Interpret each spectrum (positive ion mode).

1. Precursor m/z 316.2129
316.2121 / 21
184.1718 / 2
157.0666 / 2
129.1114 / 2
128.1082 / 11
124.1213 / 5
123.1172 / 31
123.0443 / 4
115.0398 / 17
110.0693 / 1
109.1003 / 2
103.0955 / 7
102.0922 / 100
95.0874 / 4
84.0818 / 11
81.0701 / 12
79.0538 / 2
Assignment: Ion C16H30NO5+, likely [M+H]+ of C16H29NO5; structure open. Retention time: 2.5 min.
Peak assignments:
- 81.0701 C6H9+
- 84.0818 C5H10N+
- 102.0922 C5H12NO+
- 115.0398 C5H7O3+
- 123.1172 C9H15+
- 128.1082 C7H14NO+
- 316.2121 C16H30NO5+ precursor
Structure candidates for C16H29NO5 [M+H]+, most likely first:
- COC(=O)CCC(=O)OCCN1C(C)(C)CC(O)CC1(C)C 0.11
- CC1(C)CC(OC(=O)CCCC(=O)O)CC(C)(C)N1CCO (in silico) 0.03
- COC(=O)CCC(=O)OC1CC(C)(C)N(CCO)C(C)(C)C1 (in silico) 0.03
- something else 0.83

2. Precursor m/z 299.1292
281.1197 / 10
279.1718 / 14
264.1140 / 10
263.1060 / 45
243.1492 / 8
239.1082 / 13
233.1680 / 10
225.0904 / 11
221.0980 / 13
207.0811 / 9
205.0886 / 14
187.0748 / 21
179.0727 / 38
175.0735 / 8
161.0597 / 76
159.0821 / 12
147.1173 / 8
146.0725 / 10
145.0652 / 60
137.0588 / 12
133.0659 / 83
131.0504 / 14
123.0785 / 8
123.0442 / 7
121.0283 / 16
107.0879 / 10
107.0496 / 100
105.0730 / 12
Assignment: The ion is C18H19O4+. Retention time: 3.6 min.
Peak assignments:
- 107.0496 C7H7O+
- 121.0283 C7H5O2+
- 123.0442 C7H7O2+
- 131.0504 C9H7O+
- 133.0659 C9H9O+
- 145.0652 C10H9O+
- 147.1173 C11H15+
- 159.0821 C11H11O+
- 161.0597 C10H9O2+
- 179.0727 C10H11O3+
- 187.0748 C12H11O2+
- 205.0886 C12H13O3+
- 207.0811 C15H11O+
- 221.0980 C16H13O+
- 225.0904 C15H13O2+
- 239.1082 C16H15O2+
- 263.1060 C18H15O2+
- 281.1197 C18H17O3+

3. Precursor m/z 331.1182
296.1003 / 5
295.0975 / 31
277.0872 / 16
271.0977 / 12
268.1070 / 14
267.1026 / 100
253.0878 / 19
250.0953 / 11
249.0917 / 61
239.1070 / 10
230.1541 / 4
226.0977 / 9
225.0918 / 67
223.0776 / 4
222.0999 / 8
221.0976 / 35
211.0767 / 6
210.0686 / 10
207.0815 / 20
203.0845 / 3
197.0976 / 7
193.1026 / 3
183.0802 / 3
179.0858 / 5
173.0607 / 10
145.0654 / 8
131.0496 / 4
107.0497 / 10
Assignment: Ion C18H19O6+, likely [M+H]+ of C18H18O6; structure open. Retention time: 3.7 min.
Peak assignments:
- 107.0497 C7H7O+
- 145.0654 C10H9O+
- 173.0607 C11H9O2+
- 179.0858 C14H11+
- 197.0976 C14H13O+
- 207.0815 C15H11O+
- 211.0767 C14H11O2+
- 221.0976 C16H13O+
- 223.0776 C15H11O2+
- 225.0918 C15H13O2+
- 239.1070 C16H15O2+
- 249.0917 C17H13O2+
- 253.0878 C16H13O3+
- 267.1026 C17H15O3+
- 271.0977 C16H15O4+
- 277.0872 C18H13O3+
- 295.0975 C18H15O4+

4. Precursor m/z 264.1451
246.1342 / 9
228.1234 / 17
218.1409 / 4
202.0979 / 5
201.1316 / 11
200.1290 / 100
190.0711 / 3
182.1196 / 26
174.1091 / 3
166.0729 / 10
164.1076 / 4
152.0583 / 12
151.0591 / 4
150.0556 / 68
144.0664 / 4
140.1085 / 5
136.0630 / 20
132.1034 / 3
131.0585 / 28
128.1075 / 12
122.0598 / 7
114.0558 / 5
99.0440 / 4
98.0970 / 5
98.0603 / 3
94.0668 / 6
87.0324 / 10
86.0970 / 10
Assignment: Ion C11H22NO6+, likely [M+H]+ of C11H21NO6; structure open. Retention time: 0.4 min.
Peak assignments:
- 86.0970 C5H12N+
- 94.0668 C6H8N+
- 98.0970 C6H12N+
- 99.0440 C5H7O2+
- 114.0558 C5H8NO2+
- 122.0598 C7H8NO+
- 128.1075 C7H14NO+
- 140.1085 C8H14NO+
- 144.0664 C6H10NO3+
- 150.0556 C8H8NO2+
- 164.1076 C10H14NO+
- 166.0729 C5H12NO5+
- 182.1196 C10H16NO2+
- 200.1290 C10H18NO3+
- 228.1234 C11H18NO4+
- 246.1342 C11H20NO5+
Structure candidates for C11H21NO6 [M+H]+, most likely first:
- CC(C)CC(NCC(=O)C(O)C(O)CO)C(=O)O 0.12
- CC(C)CC(NCC1(O)OCC(O)C1O)C(=O)O (in silico) 0.11
- something else 0.77

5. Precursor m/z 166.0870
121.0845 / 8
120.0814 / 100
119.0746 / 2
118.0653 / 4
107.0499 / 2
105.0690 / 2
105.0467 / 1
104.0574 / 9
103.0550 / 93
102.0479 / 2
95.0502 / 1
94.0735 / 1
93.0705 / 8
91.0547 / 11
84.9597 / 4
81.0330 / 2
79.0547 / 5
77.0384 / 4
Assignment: [M+H]+, C9H11NO2, NC(Cc1ccccc1)C(=O)O, Phenylalanine [level 2]. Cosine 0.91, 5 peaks. Retention time: 0.5 min.
Peak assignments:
- 79.0547 C6H7+ (piece *c1ccccc1)
- 91.0547 C7H7+ benzyl/tropylium
- 93.0705 C7H9+ (piece *Cc1ccccc1)
- 103.0550 C8H7+
- 120.0814 C8H10N+ phenylalanine immonium

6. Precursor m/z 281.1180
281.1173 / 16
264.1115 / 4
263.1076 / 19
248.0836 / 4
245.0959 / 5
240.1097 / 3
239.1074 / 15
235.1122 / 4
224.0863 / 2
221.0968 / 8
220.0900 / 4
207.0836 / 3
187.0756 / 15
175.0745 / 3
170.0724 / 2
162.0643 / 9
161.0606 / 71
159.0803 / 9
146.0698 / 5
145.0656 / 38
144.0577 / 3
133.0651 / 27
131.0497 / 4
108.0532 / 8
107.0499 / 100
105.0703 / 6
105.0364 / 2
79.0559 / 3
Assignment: The ion is C18H17O3+. Retention time: 3.6 min.
Peak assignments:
- 105.0703 C8H9+
- 107.0499 C7H7O+
- 133.0651 C9H9O+
- 145.0656 C10H9O+
- 159.0803 C11H11O+
- 161.0606 C10H9O2+
- 187.0756 C12H11O2+
- 221.0968 C16H13O+
- 235.1122 C17H15O+
- 239.1074 C16H15O2+
- 245.0959 C18H13O+
- 263.1076 C18H15O2+
- 281.1173 C18H17O3+ precursor

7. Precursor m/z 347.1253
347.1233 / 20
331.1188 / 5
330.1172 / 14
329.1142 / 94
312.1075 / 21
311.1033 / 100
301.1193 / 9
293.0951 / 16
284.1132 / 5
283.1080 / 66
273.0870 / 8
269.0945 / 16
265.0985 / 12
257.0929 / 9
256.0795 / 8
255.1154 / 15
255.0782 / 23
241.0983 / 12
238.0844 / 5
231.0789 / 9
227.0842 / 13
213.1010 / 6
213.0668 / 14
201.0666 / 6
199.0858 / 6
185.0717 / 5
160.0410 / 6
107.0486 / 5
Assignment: Ion C17H19N2O6+, likely [M+H]+ of C17H18N2O6; structure open. Retention time: 3.4 min.
Peak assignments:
- 107.0486 C7H7O+
- 160.0410 C9H6NO2+
- 185.0717 C11H9N2O+
- 201.0666 C11H9N2O2+
- 213.0668 C12H9N2O2+
- 227.0842 C13H11N2O2+
- 231.0789 C12H11N2O3+
- 241.0983 C14H13N2O2+
- 255.0782 C14H11N2O3+
- 255.1154 C15H15N2O2+
- 257.0929 C14H13N2O3+
- 265.0985 C16H13N2O2+
- 269.0945 C15H13N2O3+
- 273.0870 C14H13N2O4+
- 283.1080 C16H15N2O3+
- 293.0951 C17H13N2O3+
- 301.1193 C16H17N2O4+
- 311.1033 C17H15N2O4+
- 329.1142 C17H17N2O5+
- 347.1233 C17H19N2O6+ precursor

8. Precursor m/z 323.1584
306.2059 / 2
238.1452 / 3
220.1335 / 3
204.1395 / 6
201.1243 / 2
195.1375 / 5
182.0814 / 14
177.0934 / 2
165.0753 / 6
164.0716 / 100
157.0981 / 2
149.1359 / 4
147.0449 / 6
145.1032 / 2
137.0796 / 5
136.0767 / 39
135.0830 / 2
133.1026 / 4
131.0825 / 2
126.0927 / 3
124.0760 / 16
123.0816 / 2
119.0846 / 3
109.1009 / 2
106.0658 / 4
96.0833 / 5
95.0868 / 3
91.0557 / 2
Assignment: The ion is C16H23N2O5+. Retention time: 3.2 min.
Peak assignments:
- 124.0760 C7H10NO+
- 136.0767 C8H10NO+
- 147.0449 C9H7O2+
- 164.0716 C9H10NO2+
- 182.0814 C9H12NO3+
- 195.1375 C12H19O2+
- 204.1395 C13H18NO+

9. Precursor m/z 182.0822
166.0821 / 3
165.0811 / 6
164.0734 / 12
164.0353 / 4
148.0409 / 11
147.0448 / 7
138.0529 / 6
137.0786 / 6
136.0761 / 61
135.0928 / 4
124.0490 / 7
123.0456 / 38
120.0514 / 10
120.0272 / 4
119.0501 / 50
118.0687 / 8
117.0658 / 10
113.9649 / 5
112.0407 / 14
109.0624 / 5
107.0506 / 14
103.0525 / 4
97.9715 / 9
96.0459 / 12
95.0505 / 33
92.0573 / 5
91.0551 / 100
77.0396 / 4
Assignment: C9H11NO3, [M+H]+: Tyrosine or an isomer (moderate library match). OC(=O)C(N)Cc1ccc(O)cc1 The spectrum does not separate it from 3-Hydroxyphenylalanine (NC(Cc1cccc(O)c1)C(=O)O). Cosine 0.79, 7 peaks. Retention time: 0.3 min.
Peak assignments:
- 77.0396 C6H5+
- 91.0551 C7H7+
- 95.0505 C6H7O+
- 107.0506 C7H7O+
- 119.0501 C8H7O+
- 123.0456 C7H7O2+
- 136.0761 C8H10NO+

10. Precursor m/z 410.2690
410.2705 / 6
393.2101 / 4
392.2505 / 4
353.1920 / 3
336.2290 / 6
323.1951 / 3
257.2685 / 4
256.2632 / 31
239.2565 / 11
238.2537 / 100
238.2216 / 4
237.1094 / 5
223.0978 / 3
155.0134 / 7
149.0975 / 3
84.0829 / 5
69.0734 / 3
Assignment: [M+H]+ of LPE O-14:1, C19H40NO6P. Retention time: 6.0 min.
Peak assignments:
- 84.0829 C5H10N+
- 238.2537 C16H32N+
- 256.2632 C16H34NO+
- 336.2290 C16H35NO4P+
- 410.2705 C19H41NO6P+ precursor

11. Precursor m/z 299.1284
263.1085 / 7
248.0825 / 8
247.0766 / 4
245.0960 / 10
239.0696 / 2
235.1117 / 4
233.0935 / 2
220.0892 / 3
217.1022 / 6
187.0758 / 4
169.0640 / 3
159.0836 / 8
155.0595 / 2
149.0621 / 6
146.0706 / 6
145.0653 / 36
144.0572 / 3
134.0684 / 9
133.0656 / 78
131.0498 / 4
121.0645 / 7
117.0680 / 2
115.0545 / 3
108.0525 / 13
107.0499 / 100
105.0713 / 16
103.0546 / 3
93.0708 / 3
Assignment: Formula C18H18O4, ion [M+H]+. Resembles Enterolactone (c1(CC2C(=O)OCC2Cc2cccc(O)c2)cccc(O)c1) but not peak for peak; possibly an isomer. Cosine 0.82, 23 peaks. Retention time: 4.5 min.
Peak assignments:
- 103.0546 C8H7+
- 105.0713 C8H9+
- 107.0499 C7H7O+
- 115.0545 C9H7+
- 121.0645 C8H9O+
- 133.0656 C9H9O+
- 145.0653 C10H9O+
- 149.0621 C9H9O2+
- 217.1022 C17H13+
- 245.0960 C18H13O+
- 247.0766 C17H11O2+

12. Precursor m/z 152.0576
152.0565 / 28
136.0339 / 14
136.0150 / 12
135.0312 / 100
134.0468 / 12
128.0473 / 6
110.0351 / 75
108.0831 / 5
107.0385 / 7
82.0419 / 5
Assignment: The ion is C5H6N5O+. Likely class: Imidazopyrimidines. Retention time: 0.4 min.
Peak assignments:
- 110.0351 C4H4N3O+
- 134.0468 C5H4N5+
- 135.0312 C5H3N4O+
- 152.0565 C5H6N5O+ precursor

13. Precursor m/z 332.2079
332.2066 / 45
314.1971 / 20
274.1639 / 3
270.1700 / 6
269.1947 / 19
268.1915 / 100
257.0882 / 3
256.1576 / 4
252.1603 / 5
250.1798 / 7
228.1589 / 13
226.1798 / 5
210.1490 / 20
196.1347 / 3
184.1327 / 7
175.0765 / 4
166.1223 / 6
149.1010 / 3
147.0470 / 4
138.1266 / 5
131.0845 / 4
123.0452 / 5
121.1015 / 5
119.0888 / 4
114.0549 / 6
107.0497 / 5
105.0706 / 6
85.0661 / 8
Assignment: Ion C16H30NO6+, likely [M+H]+ of C16H29NO6; structure open. Retention time: 2.8 min.
Peak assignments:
- 85.0661 C5H9O+
- 105.0706 C8H9+
- 107.0497 C7H7O+
- 114.0549 C5H8NO2+
- 121.1015 C9H13+
- 123.0452 C7H7O2+
- 166.1223 C10H16NO+
- 175.0765 C11H11O2+
- 184.1327 C10H18NO2+
- 210.1490 C12H20NO2+
- 226.1798 C13H24NO2+
- 228.1589 C12H22NO3+
- 252.1603 C14H22NO3+
- 268.1915 C15H26NO3+
- 270.1700 C14H24NO4+
- 314.1971 C16H28NO5+
- 332.2066 C16H30NO6+ precursor

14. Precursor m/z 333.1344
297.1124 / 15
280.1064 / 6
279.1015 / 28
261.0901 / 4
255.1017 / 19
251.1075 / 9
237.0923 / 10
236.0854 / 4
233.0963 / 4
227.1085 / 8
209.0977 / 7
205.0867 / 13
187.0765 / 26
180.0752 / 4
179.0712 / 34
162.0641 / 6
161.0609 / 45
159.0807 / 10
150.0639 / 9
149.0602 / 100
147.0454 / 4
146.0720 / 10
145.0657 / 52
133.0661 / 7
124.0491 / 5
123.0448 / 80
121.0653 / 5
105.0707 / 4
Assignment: The ion is C18H21O6+. Retention time: 3.0 min.
Peak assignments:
- 121.0653 C8H9O+
- 123.0448 C7H7O2+
- 133.0661 C9H9O+
- 145.0657 C10H9O+
- 149.0602 C9H9O2+
- 159.0807 C11H11O+
- 161.0609 C10H9O2+
- 179.0712 C10H11O3+
- 187.0765 C12H11O2+
- 205.0867 C12H13O3+
- 209.0977 C15H13O+
- 227.1085 C15H15O2+
- 233.0963 C17H13O+
- 237.0923 C16H13O2+
- 251.1075 C17H15O2+
- 255.1017 C16H15O3+
- 279.1015 C18H15O3+
- 297.1124 C18H17O4+

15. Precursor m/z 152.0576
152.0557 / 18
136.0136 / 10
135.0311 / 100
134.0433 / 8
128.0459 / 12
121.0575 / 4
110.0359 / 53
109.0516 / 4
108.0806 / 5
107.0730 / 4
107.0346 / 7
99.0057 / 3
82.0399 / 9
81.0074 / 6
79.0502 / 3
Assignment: [M+H]+, C5H5N5O, Nc1nc(=O)c2[nH]cnc2[nH]1, guanine [level 2]. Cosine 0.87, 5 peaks. Retention time: 0.4 min.
Peak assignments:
- 109.0516 C4H5N4+
- 110.0359 C4H4N3O+
- 135.0311 C5H3N4O+

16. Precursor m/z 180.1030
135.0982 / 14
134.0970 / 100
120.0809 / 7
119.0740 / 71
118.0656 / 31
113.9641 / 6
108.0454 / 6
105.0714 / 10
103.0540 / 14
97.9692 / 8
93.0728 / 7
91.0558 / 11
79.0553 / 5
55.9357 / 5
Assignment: Ion C10H14NO2+, likely [M+H]+ of C10H13NO2; structure open. Retention time: 0.6 min.
Peak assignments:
- 79.0553 C6H7+
- 91.0558 C7H7+
- 103.0540 C8H7+
- 105.0714 C8H9+
- 108.0454 C6H6NO+
- 118.0656 C8H8N+
- 120.0809 C8H10N+
- 134.0970 C9H12N+
Structure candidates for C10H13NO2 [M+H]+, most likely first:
- N-Methylphenylalanine, CNC(Cc1ccccc1)C(=O)O 0.46
- something else 0.54

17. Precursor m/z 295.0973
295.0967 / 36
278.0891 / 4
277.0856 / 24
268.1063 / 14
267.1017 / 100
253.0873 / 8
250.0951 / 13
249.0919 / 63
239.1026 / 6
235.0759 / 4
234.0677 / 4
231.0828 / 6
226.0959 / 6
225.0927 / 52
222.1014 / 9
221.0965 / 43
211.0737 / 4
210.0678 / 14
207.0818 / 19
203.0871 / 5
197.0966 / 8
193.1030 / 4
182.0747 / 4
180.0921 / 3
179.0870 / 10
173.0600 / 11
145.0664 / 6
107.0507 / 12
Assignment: The ion is C18H15O4+. Retention time: 3.7 min.
Peak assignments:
- 107.0507 C7H7O+
- 145.0664 C10H9O+
- 173.0600 C11H9O2+
- 179.0870 C14H11+
- 197.0966 C14H13O+
- 203.0871 C16H11+
- 207.0818 C15H11O+
- 221.0965 C16H13O+
- 225.0927 C15H13O2+
- 231.0828 C17H11O+
- 235.0759 C16H11O2+
- 249.0919 C17H13O2+
- 253.0873 C16H13O3+
- 267.1017 C17H15O3+
- 277.0856 C18H13O3+
- 295.0967 C18H15O4+ precursor

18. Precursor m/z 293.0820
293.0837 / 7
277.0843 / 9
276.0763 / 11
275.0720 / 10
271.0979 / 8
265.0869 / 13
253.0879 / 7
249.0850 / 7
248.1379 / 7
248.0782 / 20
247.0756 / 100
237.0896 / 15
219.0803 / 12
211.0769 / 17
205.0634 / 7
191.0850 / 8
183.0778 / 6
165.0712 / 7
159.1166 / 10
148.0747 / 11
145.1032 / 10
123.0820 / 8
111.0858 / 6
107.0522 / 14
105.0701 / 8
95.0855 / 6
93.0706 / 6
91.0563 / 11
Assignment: The ion is C18H13O4+. Retention time: 3.5 min.
Peak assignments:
- 91.0563 C7H7+
- 165.0712 C13H9+
- 191.0850 C15H11+
- 211.0769 C14H11O2+
- 219.0803 C16H11O+
- 247.0756 C17H11O2+
- 265.0869 C17H13O3+
- 275.0720 C18H11O3+
- 293.0837 C18H13O4+ precursor
Structure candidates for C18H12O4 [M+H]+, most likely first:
- 2,3-bis(4-hydroxyphenyl)cyclohexa-2,5-diene-1,4-dione, O=C1C=CC(=O)C(c2ccc(O)cc2)=C1c1ccc(O)cc1 0.06
- 4,5,9-trihydroxy-2-methylbenzo[b]fluoren-10-one, Cc1cc(O)c2c(c1)C=C1C(=O)c3c(O)cccc3C(O)=C12 0.04
- something else 0.90

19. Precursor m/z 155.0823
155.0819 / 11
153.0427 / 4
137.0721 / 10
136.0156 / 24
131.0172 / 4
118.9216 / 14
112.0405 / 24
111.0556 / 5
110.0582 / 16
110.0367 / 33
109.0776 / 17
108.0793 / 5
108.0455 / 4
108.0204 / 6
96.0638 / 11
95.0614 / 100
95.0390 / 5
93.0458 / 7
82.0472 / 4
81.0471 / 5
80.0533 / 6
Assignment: Ion C7H11N2O2+, likely [M+H]+ of C7H10N2O2; structure open. Retention time: 0.3 min.
Peak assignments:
- 93.0458 C5H5N2+
- 95.0614 C5H7N2+
- 108.0455 C6H6NO+
- 109.0776 C6H9N2+
- 111.0556 C5H7N2O+
- 112.0405 C5H6NO2+
- 137.0721 C7H9N2O+
- 155.0819 C7H11N2O2+ precursor

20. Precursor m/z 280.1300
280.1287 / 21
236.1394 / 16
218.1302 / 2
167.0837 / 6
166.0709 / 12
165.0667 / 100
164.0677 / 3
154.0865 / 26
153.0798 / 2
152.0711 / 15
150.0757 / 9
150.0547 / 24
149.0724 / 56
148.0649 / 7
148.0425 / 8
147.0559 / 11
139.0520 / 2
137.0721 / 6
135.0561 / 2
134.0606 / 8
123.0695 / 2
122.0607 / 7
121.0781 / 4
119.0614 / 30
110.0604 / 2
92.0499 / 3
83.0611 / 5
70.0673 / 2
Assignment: The ion is C13H18N3O4+. Retention time: 2.6 min.
Peak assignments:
- 83.0611 C4H7N2+
- 119.0614 C7H7N2+
- 122.0607 C7H8NO+
- 134.0606 C8H8NO+
- 137.0721 C7H9N2O+
- 147.0559 C8H7N2O+
- 149.0724 C8H9N2O+
- 150.0547 C8H8NO2+
- 152.0711 C8H10NO2+
- 154.0865 C8H12NO2+
- 165.0667 C8H9N2O2+
- 167.0837 C8H11N2O2+
- 236.1394 C12H18N3O2+
- 280.1287 C13H18N3O4+ precursor
Structure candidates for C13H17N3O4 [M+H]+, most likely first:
- Cc1ncc(CO)c(C=NN2CCCC2C(=O)O)c1O (in silico) 0.12
- something else 0.88

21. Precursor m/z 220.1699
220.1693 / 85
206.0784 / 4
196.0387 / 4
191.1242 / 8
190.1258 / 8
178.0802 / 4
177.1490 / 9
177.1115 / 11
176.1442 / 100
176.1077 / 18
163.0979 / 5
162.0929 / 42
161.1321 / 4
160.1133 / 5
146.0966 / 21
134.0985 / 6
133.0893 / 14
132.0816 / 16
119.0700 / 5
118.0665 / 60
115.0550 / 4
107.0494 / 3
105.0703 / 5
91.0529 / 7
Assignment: Ion C14H22NO+, likely [M+H]+ of C14H21NO; structure open. Retention time: 3.5 min.
Peak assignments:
- 105.0703 C8H9+
- 118.0665 C8H8N+
- 132.0816 C9H10N+
- 134.0985 C9H12N+
- 146.0966 C10H12N+
- 160.1133 C11H14N+
- 161.1321 C12H17+
- 162.0929 C10H12NO+
- 176.1077 C11H14NO+
- 176.1442 C12H18N+
- 190.1258 C12H16NO+
- 220.1693 C14H22NO+ precursor
Structure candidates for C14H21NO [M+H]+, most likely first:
- 4-(4-butylphenyl)morpholine, CCCCc1ccc(N2CCOCC2)cc1 0.14
- 4-[4-(2-methylpropyl)phenyl]morpholine, CC(C)Cc1ccc(N2CCOCC2)cc1 0.05
- 4-[3-(2-methylpropyl)phenyl]morpholine, CC(C)Cc1cccc(N2CCOCC2)c1 0.04
- something else 0.77

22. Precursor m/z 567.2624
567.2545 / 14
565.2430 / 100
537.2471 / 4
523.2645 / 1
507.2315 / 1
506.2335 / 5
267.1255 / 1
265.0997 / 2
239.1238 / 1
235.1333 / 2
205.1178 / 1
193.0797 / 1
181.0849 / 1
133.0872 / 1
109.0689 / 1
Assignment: Unknown. Retention time: 6.9 min.

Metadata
Species: Ceratotherium simum simum
Acquired on: maXis
Preparation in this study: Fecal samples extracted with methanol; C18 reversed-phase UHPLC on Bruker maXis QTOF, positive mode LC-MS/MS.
Material: feces
Extract: methanol
Method: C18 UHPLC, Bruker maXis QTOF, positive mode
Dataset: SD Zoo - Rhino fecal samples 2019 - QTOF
Tags: rhino, transition, fecal metabolome
